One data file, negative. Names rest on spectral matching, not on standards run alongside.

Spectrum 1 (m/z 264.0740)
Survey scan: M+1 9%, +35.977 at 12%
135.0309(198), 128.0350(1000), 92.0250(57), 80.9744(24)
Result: Likely formula C10H11N5O4 ([M-H]-, ion C10H10N5O4-). Class: Carboxylic acids and derivatives. (p = 0.99). It comes off at 1.9 min. Collision energy 35.
Annotated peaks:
135.0309 C5H3N4O- (loss of C5H7NO3)
128.0350 C5H6NO3- (loss of C5H4N4O)
92.0250 C4H2N3- (loss of C6H8N2O4)
Chance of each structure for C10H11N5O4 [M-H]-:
2-[3-(6-oxo-1H-purin-9-yl)propanoylamino]acetic acid, O=C(O)CNC(=O)CCn1cnc2c(=O)[nH]cnc21 (0.39)
something else (0.61)

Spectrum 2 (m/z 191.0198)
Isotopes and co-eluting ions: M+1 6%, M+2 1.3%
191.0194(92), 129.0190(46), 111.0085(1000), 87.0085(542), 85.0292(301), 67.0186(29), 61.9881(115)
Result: Ion formula C6H7O7-; adduct and structure open. Class: Carboxylic acids and derivatives. (p = 1.00). It comes off at 1.9 min. Collision energy 35.
Annotated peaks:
191.0194 C6H7O7- (precursor)
129.0190 C5H5O4- (loss of CH2O3)
111.0085 C5H3O3- (loss of CH4O4)
87.0085 C3H3O3- (loss of C3H4O4)
85.0292 C4H5O2- (loss of C2H2O5)

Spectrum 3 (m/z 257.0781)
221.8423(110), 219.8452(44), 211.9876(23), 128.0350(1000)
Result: Ion formula C10H13N2O6-; adduct and structure open. (p = 1.00). It comes off at 2.0 min. Collision energy 35.
Annotated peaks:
128.0350 C5H6NO3- (loss of C5H7NO3)

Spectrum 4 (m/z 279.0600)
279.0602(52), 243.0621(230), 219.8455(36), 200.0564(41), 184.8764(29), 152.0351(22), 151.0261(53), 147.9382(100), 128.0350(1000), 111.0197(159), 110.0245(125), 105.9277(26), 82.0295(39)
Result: Ion formula C10H12N2NaO6-; adduct and structure open. Another ion of the same compound would help confirm this. (p = 0.98). It comes off at 2.0 min. Collision energy 35.
Annotated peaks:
279.0602 C10H12N2NaO6- (precursor)
243.0621 C9H11N2O6- (loss of CHNa)
200.0564 C8H10NO5- (loss of C2H2NNaO)
128.0350 C5H6NO3- (loss of C5H6NNaO3)
111.0197 C4H3N2O2- (loss of C6H9NaO4)
110.0245 C5H4NO2- (loss of C5H8NNaO4)

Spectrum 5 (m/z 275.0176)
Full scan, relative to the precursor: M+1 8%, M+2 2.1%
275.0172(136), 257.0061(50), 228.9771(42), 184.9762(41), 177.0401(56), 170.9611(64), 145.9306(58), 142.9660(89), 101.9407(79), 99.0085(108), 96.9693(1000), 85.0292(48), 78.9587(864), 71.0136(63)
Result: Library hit: 6-phosphogluconic acid; C6H13O10P; [M-H]-; O=C(O)C(O)C(O)C(O)C(O)COP(=O)(O)O. It comes off at 2.0 min. Collision energy 35.
Annotated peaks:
275.0172 C6H12O10P- (precursor)
177.0401 C6H9O6- (*CC(O)C(O)C(O)C(O)C(=O)O)
99.0085 C4H3O3- (loss of C2H9O7P)
96.9693 H2O4P- dihydrogen phosphate
85.0292 C4H5O2- (loss of C2H7O8P)
78.9587 O3P- metaphosphate
71.0136 C3H3O2-

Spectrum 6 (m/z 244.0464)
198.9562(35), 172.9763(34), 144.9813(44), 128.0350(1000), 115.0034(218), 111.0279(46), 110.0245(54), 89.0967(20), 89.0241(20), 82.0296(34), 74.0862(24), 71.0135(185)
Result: Ion formula C9H10NO7-; adduct and structure open. Class: Carboxylic acids and derivatives. (p = 1.00). It comes off at 2.1 min. Collision energy 35.
Annotated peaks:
128.0350 C5H6NO3- (loss of C4H4O4)
115.0034 C4H3O4- (loss of C5H7NO3)
110.0245 C5H4NO2- (loss of C4H6O5)
71.0135 C3H3O2- (loss of C6H7NO5)

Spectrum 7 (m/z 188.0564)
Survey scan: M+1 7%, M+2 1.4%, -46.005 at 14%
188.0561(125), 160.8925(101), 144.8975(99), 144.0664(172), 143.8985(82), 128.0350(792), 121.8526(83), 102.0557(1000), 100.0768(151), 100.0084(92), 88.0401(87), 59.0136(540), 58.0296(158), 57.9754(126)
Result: [M-H]-, C7H11NO5, CC(=O)NC(CCC(=O)O)C(=O)O, N-acetyl-dl-glutamic acid [level 2]. It comes off at 2.2 min. Collision energy 35.
Annotated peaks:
188.0561 C7H10NO5- (precursor)
144.0664 C6H10NO3- (loss of CO2)
128.0350 C5H6NO3- (*CC(NC(C)=O)C(=O)O)
102.0557 C4H8NO2- (loss of C3H2O3)
100.0768 C5H10NO- (loss of C2O4)
59.0136 C2H3O2- acetate or sugar cross-ring ion
58.0296 C2H4NO- (loss of C5H6O4)

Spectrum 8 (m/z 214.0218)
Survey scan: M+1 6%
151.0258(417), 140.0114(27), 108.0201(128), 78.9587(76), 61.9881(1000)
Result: Best ion formula, uncertain: C5H4N5O5-. (p = 0.78). It comes off at 2.3 min. Collision energy 35.
Annotated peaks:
108.0201 C4H2N3O- (loss of CH2N2O4)

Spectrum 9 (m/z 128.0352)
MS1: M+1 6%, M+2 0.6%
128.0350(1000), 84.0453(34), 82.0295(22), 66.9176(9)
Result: Ion formula C5H6NO3-; adduct and structure open. (p = 1.00). It comes off at 2.3 min. Collision energy 35.
Annotated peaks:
128.0350 C5H6NO3- (precursor)
84.0453 C4H6NO- (loss of CO2)
82.0295 C4H4NO- (loss of CH2O2)

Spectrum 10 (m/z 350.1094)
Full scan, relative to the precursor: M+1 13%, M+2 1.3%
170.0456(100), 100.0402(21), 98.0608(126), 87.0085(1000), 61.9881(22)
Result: Likely formula C13H21NO10 ([M-H]-, ion C13H20NO10-). Class: Organooxygen compounds. (p = 0.96). It comes off at 2.4 min. Collision energy 35.
Annotated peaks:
170.0456 C7H8NO4- (loss of C6H12O6)
98.0608 C5H8NO-
87.0085 C3H3O3-
Chance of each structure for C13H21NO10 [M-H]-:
N-Acetyl-9-O-acetylneuraminic acid, CC(=O)NC1C(O)CC(O)(C(=O)O)OC1C(O)C(O)COC(C)=O (0.47)
7-O-Acetyl-N-acetylneuraminic acid, CC(=O)NC1C(O)CC(O)(C(=O)O)OC1C(OC(C)=O)C(O)CO (0.10)
CC(=O)NC(C(O)CC(=O)C(=O)O)C(O)C(O)C(O)COC(C)=O (0.05)
CC(=O)NC1C(O)CC(O)(C(=O)O)OC1C(O)C(CO)OC(C)=O (0.04)
CC(=O)NC1C(OC(C)=O)CC(O)(C(=O)O)OC1C(O)C(O)CO (0.03)
something else (0.31)

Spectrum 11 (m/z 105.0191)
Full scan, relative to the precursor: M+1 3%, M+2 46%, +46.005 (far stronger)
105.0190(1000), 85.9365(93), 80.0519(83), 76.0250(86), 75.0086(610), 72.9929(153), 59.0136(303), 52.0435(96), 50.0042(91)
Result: Ion formula C3H5O4-; adduct and structure open. Class: Organooxygen compounds. (p = 0.99). It comes off at 2.4 min. Collision energy 35.
Annotated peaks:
105.0190 C3H5O4- (precursor)
75.0086 C2H3O3- (loss of CH2O)
72.9929 C2HO3- (loss of CH4O)
59.0136 C2H3O2- (loss of CH2O2)

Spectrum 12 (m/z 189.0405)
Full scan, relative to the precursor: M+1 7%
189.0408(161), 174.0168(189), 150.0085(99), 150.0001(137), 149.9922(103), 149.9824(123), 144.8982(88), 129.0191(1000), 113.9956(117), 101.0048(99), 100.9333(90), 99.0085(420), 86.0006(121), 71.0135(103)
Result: Ion formula C7H9O6-; adduct and structure open. (p = 0.99). It comes off at 2.4 min. Collision energy 35.
Annotated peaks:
189.0408 C7H9O6- (precursor)
174.0168 C6H6O6-•
129.0191 C5H5O4- (loss of C2H4O2)
113.9956 C4H2O4-•
99.0085 C4H3O3- (loss of C3H6O3)
71.0135 C3H3O2- (loss of C4H6O4)

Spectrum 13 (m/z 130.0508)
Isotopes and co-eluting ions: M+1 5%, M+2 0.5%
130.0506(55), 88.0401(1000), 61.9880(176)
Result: Ion formula C5H8NO3-; adduct and structure open. Class: Carboxylic acids and derivatives. (p = 0.99). It comes off at 2.5 min. Collision energy 35.
Annotated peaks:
130.0506 C5H8NO3- (precursor)
88.0401 C3H6NO2- (loss of C2H2O)

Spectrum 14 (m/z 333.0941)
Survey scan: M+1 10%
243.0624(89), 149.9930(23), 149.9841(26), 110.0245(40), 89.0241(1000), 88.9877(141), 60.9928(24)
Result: Likely formula C12H18N2O9 ([M-H]-, ion C12H17N2O9-). (p = 0.82). It comes off at 2.6 min. Collision energy 35.
Annotated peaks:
243.0624 C9H11N2O6- (loss of C3H6O3)
89.0241 C3H5O3-
88.9877 C2HO4-

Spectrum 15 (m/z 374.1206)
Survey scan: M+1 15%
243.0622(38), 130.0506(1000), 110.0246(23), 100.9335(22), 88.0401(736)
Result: Best formula C14H21N3O9 as [M-H]-; not identified further. It comes off at 2.6 min. Collision energy 35.
Annotated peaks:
130.0506 C5H8NO3-
88.0401 C3H6NO2-

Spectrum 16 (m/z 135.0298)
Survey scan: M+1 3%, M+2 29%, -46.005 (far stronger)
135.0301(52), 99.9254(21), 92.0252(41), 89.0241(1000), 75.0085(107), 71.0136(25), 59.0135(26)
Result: Ion formula C4H7O5-; adduct and structure open. Possibly formed in the source. (p = 1.00). It comes off at 2.8 min. Collision energy 35.
Annotated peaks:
135.0301 C4H7O5- (precursor)
89.0241 C3H5O3- (loss of CH2O2)
75.0085 C2H3O3- (loss of C2H4O2)

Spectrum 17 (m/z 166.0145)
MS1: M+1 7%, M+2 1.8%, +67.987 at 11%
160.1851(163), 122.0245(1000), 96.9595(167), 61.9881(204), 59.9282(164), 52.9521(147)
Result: Ion formula C7H4NO4-; adduct and structure open. (p = 1.00). It comes off at 2.9 min. Collision energy 35.
Annotated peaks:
122.0245 C6H4NO2- (loss of CO2)

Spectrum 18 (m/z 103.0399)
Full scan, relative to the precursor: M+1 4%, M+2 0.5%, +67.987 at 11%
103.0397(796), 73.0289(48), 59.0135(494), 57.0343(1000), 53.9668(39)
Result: Ion formula C4H7O3-; adduct and structure open. (p = 1.00). It comes off at 2.9 min. Collision energy 35.
Annotated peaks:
103.0397 C4H7O3- (precursor)
73.0289 C3H5O2- (loss of CH2O)
59.0135 C2H3O2- (loss of C2H4O)
57.0343 C3H5O- (loss of CH2O2)

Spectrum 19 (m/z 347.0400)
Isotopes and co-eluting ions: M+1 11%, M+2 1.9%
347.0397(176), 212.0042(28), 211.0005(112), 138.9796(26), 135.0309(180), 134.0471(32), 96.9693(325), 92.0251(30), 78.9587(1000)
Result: Putatively Inosine-5'-monophosphate (C10H13N4O8P, [M-H]-): O=c1[nH]cnc2c1ncn2C1OC(COP(=O)(O)O)C(O)C1O. Compound class: Nucleosides, nucleotides, and analogues > Purine nucleotides. It comes off at 3.1 min. Collision energy 35.
Annotated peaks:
347.0397 C10H12N4O8P- (precursor)
211.0005 C5H8O7P- (*C1OC(COP(=O)(O)O)C(O)C1O)
135.0309 C5H3N4O- (*n1cnc2c(=O)[nH]cnc21)
96.9693 H2O4P- dihydrogen phosphate
92.0251 C4H2N3-
78.9587 O3P- metaphosphate

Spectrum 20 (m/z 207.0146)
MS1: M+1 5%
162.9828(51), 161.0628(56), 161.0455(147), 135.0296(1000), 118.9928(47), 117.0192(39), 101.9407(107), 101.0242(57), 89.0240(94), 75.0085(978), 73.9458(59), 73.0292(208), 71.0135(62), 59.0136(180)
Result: Likely formula C6H8O8 ([M-H]-, ion C6H7O8-). (p = 0.98). It comes off at 3.1 min. Collision energy 35.
Annotated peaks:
135.0296 C4H7O5- (loss of C2O3)
101.0242 C4H5O3- (loss of C2H2O5)
89.0240 C3H5O3- (loss of C3H2O5)
75.0085 C2H3O3- (loss of C4H4O5)
73.0292 C3H5O2- (loss of C3H2O6)
71.0135 C3H3O2- (loss of C3H4O6)
59.0136 C2H3O2- (loss of C4H4O6)
Chance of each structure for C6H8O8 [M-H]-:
3,4-dihydroxy-2-oxalooxybutanoic acid, O=C(O)C(=O)OC(C(=O)O)C(O)CO (0.37)
2,3-dihydroxy-4-oxalooxybutanoic acid, O=C(O)C(=O)OCC(O)C(O)C(=O)O (in silico) (0.07)
2,4-dihydroxy-3-oxalooxybutanoic acid, O=C(O)C(=O)OC(CO)C(O)C(=O)O (in silico) (0.03)
something else (0.53)

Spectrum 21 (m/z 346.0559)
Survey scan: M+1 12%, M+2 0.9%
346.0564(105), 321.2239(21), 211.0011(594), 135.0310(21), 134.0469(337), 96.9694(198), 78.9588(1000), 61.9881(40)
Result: Ion formula C10H13N5O7P-; adduct and structure open. (p = 1.00). It comes off at 3.2 min. Collision energy 35.
Annotated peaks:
346.0564 C10H13N5O7P- (precursor)
211.0011 C5H8O7P- (loss of C5H5N5)
134.0469 C5H4N5-
96.9694 H2O4P-
78.9588 O3P-

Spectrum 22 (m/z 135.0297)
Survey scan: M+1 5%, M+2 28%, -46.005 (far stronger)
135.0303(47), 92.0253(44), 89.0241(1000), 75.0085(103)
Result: Ion formula C4H7O5-; adduct and structure open. Possibly formed in the source. (p = 1.00). It comes off at 3.2 min. Collision energy 35.
Annotated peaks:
135.0303 C4H7O5- (precursor)
89.0241 C3H5O3- (loss of CH2O2)
75.0085 C2H3O3- (loss of C2H4O2)

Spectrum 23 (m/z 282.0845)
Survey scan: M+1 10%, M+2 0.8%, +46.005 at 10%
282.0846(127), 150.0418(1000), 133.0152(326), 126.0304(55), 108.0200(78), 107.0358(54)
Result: [M-H]-, C10H13N5O5, O1C(CO)C(O)C(O)C1n1cnc2c(O)nc(=N)[nH]c21, Guanosine [level 2] A positional isomer or stereoisomer could give the same spectrum. Class: Nucleosides, nucleotides, and analogues > Purine nucleosides. It comes off at 3.3 min. Collision energy 35.
Annotated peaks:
282.0846 C10H12N5O5- (precursor)
150.0418 C5H4N5O- (*n1cnc2c(O)nc(=N)[nH]c21)
126.0304 C4H4N3O2- (loss of C6H8N2O3)
108.0200 C4H2N3O- (loss of C6H10N2O4)
107.0358 C4H3N4- (loss of C6H9NO5)

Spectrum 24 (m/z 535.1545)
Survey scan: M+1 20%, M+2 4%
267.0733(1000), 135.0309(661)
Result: Ion formula C20H23N8O10-; adduct and structure open. Class: Purine nucleosides. (p = 0.99). It comes off at 3.3 min. Collision energy 35.
Annotated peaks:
135.0309 C5H3N4O-

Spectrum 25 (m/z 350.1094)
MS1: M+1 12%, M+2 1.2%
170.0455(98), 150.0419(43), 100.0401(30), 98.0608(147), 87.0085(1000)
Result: Likely formula C13H21NO10 ([M-H]-, ion C13H20NO10-). (p = 0.97). It comes off at 3.5 min. Collision energy 35.
Annotated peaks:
170.0455 C7H8NO4- (loss of C6H12O6)
98.0608 C5H8NO-
87.0085 C3H3O3-
Chance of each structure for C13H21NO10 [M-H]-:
N-Acetyl-9-O-acetylneuraminic acid, CC(=O)NC1C(O)CC(O)(C(=O)O)OC1C(O)C(O)COC(C)=O (0.47)
7-O-Acetyl-N-acetylneuraminic acid, CC(=O)NC1C(O)CC(O)(C(=O)O)OC1C(OC(C)=O)C(O)CO (0.10)
CC(=O)NC(C(O)CC(=O)C(=O)O)C(O)C(O)C(O)COC(C)=O (0.05)
CC(=O)NC1C(O)CC(O)(C(=O)O)OC1C(O)C(CO)OC(C)=O (0.04)
CC(=O)NC1C(OC(C)=O)CC(O)(C(=O)O)OC1C(O)C(O)CO (0.03)
something else (0.31)

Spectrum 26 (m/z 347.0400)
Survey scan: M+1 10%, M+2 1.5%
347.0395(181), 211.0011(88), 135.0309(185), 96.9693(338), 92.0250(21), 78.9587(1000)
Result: Putatively Inosine-5'-monophosphate (C10H13N4O8P, [M-H]-): O=c1[nH]cnc2c1ncn2C1OC(COP(=O)(O)O)C(O)C1O. It comes off at 3.5 min. Collision energy 35.
Annotated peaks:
347.0395 C10H12N4O8P- (precursor)
211.0011 C5H8O7P- (*C1OC(COP(=O)(O)O)C(O)C1O)
135.0309 C5H3N4O- (*n1cnc2c(=O)[nH]cnc21)
96.9693 H2O4P- dihydrogen phosphate
92.0250 C4H2N3-
78.9587 O3P- metaphosphate

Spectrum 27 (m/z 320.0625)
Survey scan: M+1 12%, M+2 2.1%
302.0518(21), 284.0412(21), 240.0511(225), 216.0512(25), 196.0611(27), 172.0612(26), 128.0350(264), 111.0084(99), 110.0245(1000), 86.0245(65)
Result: Likely formula C11H15NO10 ([M-H]-, ion C11H14NO10-). Class: Carboxylic acids and derivatives. (p = 1.00). It comes off at 3.6 min. Collision energy 35.
Annotated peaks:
240.0511 C10H10NO6- (loss of CH4O4)
128.0350 C5H6NO3- (loss of C6H8O7)
111.0084 C5H3O3-
110.0245 C5H4NO2-
86.0245 C3H4NO2-
Chance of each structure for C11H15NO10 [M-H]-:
O=C(O)CCC(NC(=O)CC(O)(CC(=O)O)C(=O)O)C(=O)O (0.47)
O=C(O)CCC(NC(=O)C(O)(CC(=O)O)CC(=O)O)C(=O)O (0.30)
something else (0.23)

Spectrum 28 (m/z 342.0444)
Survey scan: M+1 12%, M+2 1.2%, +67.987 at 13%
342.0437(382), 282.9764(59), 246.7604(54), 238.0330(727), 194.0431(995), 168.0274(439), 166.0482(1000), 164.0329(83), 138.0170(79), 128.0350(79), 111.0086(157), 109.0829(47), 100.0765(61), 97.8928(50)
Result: Likely formula C11H15NO10 ([M+Na-2H]-, ion C11H13NNaO10-). Class: Carboxylic acids and derivatives. Another ion of the same compound would help confirm this. (p = 0.93). It comes off at 3.6 min. Collision energy 35.
Annotated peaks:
342.0437 C11H13NNaO10- (precursor)
238.0330 C8H9NNaO6- (loss of C3H4O4)
194.0431 C7H9NNaO4- (loss of C4H4O6)
168.0274 C5H7NNaO4- (loss of C6H6O6)
166.0482 C6H9NNaO3- (loss of C5H4O7)
164.0329 C6H7NNaO3- (loss of C5H6O7)
138.0170 C4H5NNaO3-
128.0350 C5H6NO3-
111.0086 C5H3O3-
100.0765 C5H10NO-

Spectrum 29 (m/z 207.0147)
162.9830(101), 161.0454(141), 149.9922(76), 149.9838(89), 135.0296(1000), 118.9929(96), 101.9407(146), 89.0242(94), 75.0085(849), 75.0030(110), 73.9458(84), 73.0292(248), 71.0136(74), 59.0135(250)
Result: Likely formula C6H8O8 ([M-H]-, ion C6H7O8-). (p = 0.96). It comes off at 3.7 min. Collision energy 35.
Annotated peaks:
135.0296 C4H7O5- (loss of C2O3)
89.0242 C3H5O3- (loss of C3H2O5)
75.0085 C2H3O3- (loss of C4H4O5)
73.0292 C3H5O2- (loss of C3H2O6)
71.0136 C3H3O2- (loss of C3H4O6)
59.0135 C2H3O2- (loss of C4H4O6)
Chance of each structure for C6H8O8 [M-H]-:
3,4-dihydroxy-2-oxalooxybutanoic acid, O=C(O)C(=O)OC(C(=O)O)C(O)CO (0.37)
2,3-dihydroxy-4-oxalooxybutanoic acid, O=C(O)C(=O)OCC(O)C(O)C(=O)O (in silico) (0.07)
2,4-dihydroxy-3-oxalooxybutanoic acid, O=C(O)C(=O)OC(CO)C(O)C(=O)O (in silico) (0.03)
something else (0.53)

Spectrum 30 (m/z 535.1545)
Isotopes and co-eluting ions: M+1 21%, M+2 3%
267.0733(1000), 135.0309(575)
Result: Ion formula C20H23N8O10-; adduct and structure open. Class: Purine nucleosides. (p = 0.99). It comes off at 3.9 min. Collision energy 35.
Annotated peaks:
135.0309 C5H3N4O-

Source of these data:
Organism: Homo sapiens
MS platform: Thermo Fusion Tribrid Orbitrap
Preparation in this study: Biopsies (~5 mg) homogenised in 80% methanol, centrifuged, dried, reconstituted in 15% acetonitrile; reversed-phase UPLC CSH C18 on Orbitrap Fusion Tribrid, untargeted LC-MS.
Treatment: before FMT-AID
Clinical group: ulcerative colitis
Material: colon biopsy
Sample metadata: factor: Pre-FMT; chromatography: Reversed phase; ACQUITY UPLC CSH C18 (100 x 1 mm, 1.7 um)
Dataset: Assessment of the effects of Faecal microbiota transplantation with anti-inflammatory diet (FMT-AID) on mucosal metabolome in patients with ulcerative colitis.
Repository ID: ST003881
